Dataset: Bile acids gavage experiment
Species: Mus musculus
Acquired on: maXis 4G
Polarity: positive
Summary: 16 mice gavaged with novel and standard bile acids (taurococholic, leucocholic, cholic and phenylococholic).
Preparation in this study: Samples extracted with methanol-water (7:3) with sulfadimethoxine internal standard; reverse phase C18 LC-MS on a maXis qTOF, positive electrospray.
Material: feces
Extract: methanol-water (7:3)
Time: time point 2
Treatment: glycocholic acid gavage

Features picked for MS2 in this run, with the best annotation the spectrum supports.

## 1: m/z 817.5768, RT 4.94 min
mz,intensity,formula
159.1188,10,
161.1342,5,
177.0598,4,
332.0672,4,
337.2523,8,C24H33O+
353.2475,6,C24H33O2+
355.2614,100,C24H35O2+
356.2641,27,
357.2656,6,
371.2580,5,C24H35O3+
372.2619,4,
373.2736,48,C24H37O3+
374.2715,16,
-> Composition C48H81O10+; not identified further. Likely class: Steroids and steroid derivatives.

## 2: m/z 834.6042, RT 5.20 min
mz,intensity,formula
355.2634,38,C24H35O2+
356.2677,14,
373.2730,40,C24H37O3+
374.2753,10,
389.2714,5,
391.2842,26,C24H39O4+
392.2874,8,
426.3210,15,C24H44NO5+
429.2574,17,C33H33+
430.2610,5,
431.2746,100,C33H35+
632.4070,12,
632.9174,8,
-> Composition C48H84NO10+; not identified further. Likely class: Steroids and steroid derivatives.

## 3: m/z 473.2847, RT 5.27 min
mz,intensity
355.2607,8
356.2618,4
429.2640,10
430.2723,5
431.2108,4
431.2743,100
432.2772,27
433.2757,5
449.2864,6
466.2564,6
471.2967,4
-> Unassigned.

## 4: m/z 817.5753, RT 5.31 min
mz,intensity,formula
335.2350,12,C24H31O+
337.2450,18,
353.2430,25,
355.2621,93,C24H35O2+
356.2638,46,
371.2600,19,C24H35O3+
372.2576,15,
373.2714,100,C24H37O3+
374.2768,25,
375.2770,8,
389.2684,14,C24H37O4+
390.2723,11,
391.2802,40,
392.2895,9,
-> Composition C48H81O10+; not identified further.

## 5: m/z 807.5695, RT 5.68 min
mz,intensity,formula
413.2640,100,C24H38NaO4+
414.2674,41,
415.2795,51,C24H40NaO4+
416.2829,15,
-> Composition C48H80NaO8+; not identified further. Likely class: Steroids and steroid derivatives.

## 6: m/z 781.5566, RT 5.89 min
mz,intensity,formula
309.2561,33,C23H33+
310.2543,6,
337.2477,12,
355.2620,55,C24H35O2+
356.2652,14,
357.2730,8,
373.2718,100,C24H37O3+
374.2755,14,
391.2816,51,
392.2876,8,
413.2665,6,
-> [2M+H]+, C24H38O4, CC(CCC(=O)O)C1CCC2C3CCC4CC(O)CCC4(C)C3CC(=O)C12C, 12-Ketolithocholic acid [level 2] A positional isomer or stereoisomer could give the same spectrum. Class: Steroids and steroid derivatives.

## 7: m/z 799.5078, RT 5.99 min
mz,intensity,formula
371.2592,7,
373.2699,5,C22H38NaO3+
389.2625,4,
390.2712,5,
411.2486,100,C24H36NaO4+
412.2531,21,
413.2610,22,
-> Composition C48H72NaO8+; not identified further. Likely class: Steroids and steroid derivatives.

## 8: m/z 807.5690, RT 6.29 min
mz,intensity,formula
357.2797,6,
413.2645,71,C24H38NaO4+
414.2683,23,
415.2797,100,C24H40NaO4+
416.2838,24,
433.2906,18,
-> Composition C48H80NaO8+; not identified further. Likely class: Steroids and steroid derivatives.
